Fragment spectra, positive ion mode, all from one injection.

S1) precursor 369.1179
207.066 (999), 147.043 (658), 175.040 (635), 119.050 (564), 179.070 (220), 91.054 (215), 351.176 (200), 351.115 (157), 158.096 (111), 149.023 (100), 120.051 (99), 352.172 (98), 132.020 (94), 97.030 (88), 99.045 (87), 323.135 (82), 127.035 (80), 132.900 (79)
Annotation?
Ion formula C17H21O9+; adduct and structure open. Retention 2.6 min.
Candidates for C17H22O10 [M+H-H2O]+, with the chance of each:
  COc1cc(C=CC(=O)OC2C(O)C(O)OC(CO)C2O)cc(OC)c1O: 6%
  Sinapoylhexoside, COc1cc(C=CC(=O)OC2OC(CO)C(O)C(O)C2O)cc(OC)c1O: 5%
  COc1cc(C=CC(=O)OCC2OC(O)C(O)C(O)C2O)cc(OC)c1O: 4%
  not listed: 85%

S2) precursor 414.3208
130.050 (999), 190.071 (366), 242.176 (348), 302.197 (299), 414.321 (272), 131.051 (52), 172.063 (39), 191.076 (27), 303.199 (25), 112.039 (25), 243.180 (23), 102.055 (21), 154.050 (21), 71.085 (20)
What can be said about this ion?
Likely formula C23H43NO5 ([M+H]+, ion C23H44NO5+). Retention 4.8 min.

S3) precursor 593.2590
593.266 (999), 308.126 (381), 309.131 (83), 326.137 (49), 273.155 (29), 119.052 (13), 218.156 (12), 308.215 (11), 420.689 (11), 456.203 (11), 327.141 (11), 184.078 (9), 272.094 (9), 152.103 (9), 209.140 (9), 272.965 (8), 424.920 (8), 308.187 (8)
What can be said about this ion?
Ion formula C34H38N2NaO6+; adduct and structure open. Retention 4.0 min.

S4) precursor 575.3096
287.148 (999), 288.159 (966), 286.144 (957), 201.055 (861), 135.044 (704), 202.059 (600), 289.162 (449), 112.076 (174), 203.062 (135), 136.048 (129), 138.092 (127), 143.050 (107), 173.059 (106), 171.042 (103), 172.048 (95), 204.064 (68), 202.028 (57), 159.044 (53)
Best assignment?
Ion formula C34H43N2O6+; adduct and structure open. Retention 3.4 min.

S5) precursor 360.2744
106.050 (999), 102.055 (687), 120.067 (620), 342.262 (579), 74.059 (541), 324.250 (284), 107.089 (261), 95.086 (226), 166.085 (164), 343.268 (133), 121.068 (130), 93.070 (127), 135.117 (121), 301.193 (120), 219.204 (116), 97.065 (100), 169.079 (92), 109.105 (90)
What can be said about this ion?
Likely formula C19H37NO5 ([M+H]+, ion C19H38NO5+). Retention 3.3 min.
Candidates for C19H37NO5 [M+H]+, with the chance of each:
  3-hydroxyhexadecanoyl serine, CCCCCCCCCCCCCC(O)CC(=O)NC(CO)C(=O)O (in silico): 9%
  CCCCCCCCCCCCC(O)CC(=O)NC(C(=O)O)C(C)O (in silico): 4%
  not listed: 87%

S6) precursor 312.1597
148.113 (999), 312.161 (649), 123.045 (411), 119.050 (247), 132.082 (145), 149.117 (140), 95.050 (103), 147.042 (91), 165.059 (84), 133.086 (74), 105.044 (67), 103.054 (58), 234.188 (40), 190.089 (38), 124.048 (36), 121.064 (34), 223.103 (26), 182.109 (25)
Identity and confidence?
Ion formula C19H22NO3+; adduct and structure open. Retention 2.2 min.

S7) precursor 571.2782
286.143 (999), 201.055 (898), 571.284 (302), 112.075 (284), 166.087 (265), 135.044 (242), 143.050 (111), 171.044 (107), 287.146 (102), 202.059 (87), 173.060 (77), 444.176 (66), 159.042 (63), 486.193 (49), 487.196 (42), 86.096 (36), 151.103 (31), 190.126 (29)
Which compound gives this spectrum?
Ion formula C34H39N2O6+; adduct and structure open. Retention 3.7 min.

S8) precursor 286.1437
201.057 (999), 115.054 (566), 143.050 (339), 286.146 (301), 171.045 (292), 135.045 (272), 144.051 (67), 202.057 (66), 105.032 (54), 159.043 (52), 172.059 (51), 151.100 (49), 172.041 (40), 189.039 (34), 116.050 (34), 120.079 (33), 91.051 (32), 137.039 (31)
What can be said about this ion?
Ion formula C17H20NO3+; adduct and structure open. Retention 3.7 min.

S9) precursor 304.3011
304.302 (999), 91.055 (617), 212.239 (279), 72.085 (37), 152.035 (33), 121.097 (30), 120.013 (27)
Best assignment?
Ion formula C21H38N+; adduct and structure open. Likely class: Benzene and substituted derivatives. Retention 7.7 min.

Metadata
Mass spectrometer: Maxis II HD Bruker q-TOF
Study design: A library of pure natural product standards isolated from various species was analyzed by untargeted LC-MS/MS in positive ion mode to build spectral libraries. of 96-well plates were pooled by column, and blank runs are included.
This injection: run type: standard
Study: NIH NPAC ACONN Natural Products 2179 Standards analyzed by untargeted LC-MS/MS in positive ion mode part 2
